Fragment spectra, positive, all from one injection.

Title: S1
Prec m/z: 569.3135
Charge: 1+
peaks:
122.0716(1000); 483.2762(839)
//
[M+Na]+ of C24H50O13: dodecaethylene glycol, OCCOCCOCCOCCOCCOCCOCCOCCOCCOCCOCCOCCO. Class: Organooxygen compounds. This ion alone may not settle the call. Eluted at 6.7 min.

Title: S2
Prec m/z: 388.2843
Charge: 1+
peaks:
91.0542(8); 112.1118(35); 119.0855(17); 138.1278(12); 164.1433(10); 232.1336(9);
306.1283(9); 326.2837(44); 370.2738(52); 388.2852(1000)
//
Ion formula C24H38NO3+; adduct and structure open. Eluted at 7.0 min.

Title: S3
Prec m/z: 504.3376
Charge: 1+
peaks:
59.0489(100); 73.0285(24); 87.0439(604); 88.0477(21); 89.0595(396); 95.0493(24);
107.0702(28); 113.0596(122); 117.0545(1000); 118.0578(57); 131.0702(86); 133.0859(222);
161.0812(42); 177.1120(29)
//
Ion C22H50NO11+, likely [M+NH4]+ of C22H46O11; structure open. Eluted at 7.3 min.
Possible structures for C22H46O11 [M+NH4]+ (probability): CC(O)COC(C)COCCOCCOCCOCCOCCOCCOCCOCCO (in silico): 0.09 | CC(CO)OCC(C)OCCOCCOCCOCCOCCOCCOCCOCCO (in silico): 0.05 | other: 0.86

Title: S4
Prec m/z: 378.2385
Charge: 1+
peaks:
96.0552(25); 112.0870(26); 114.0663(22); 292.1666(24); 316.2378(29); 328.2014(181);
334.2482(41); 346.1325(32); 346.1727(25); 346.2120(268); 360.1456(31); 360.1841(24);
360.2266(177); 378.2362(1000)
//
Ion C20H32N3O4+, likely [M+H]+ of C20H31N3O4; structure open. Class: Prenol lipids. Eluted at 8.2 min.
Possible structures for C20H31N3O4 [M+H]+ (probability): COCC1(O)CC23C(=C1C(=O)O)CC(CCC2C)C31CCCN(C(=N)N)C1 (in silico): 0.11 | other: 0.89

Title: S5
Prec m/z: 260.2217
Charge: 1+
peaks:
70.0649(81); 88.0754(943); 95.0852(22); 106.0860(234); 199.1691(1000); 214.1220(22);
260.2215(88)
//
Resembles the [M+H]+ spectrum of Lauryl diethanolamide (CCCCCCCCCCCC(=O)N(CCO)CCO, m/z 288.2533); the precursor differs by -C2H4. Likely C14H29NO3, observed as [M+H]+. Probably C2H4 fewer (chain two carbons shorter); the site is not known. The link is tentative. Eluted at 10.9 min.

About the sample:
Source given for the study: environmental samples
Acquired on: Q Exactive
Preparation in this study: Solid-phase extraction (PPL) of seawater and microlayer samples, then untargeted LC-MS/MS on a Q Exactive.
Sample metadata: setting: seaspray mesocosm; extract: solid-phase extraction (PPL); material: total organic matter
Data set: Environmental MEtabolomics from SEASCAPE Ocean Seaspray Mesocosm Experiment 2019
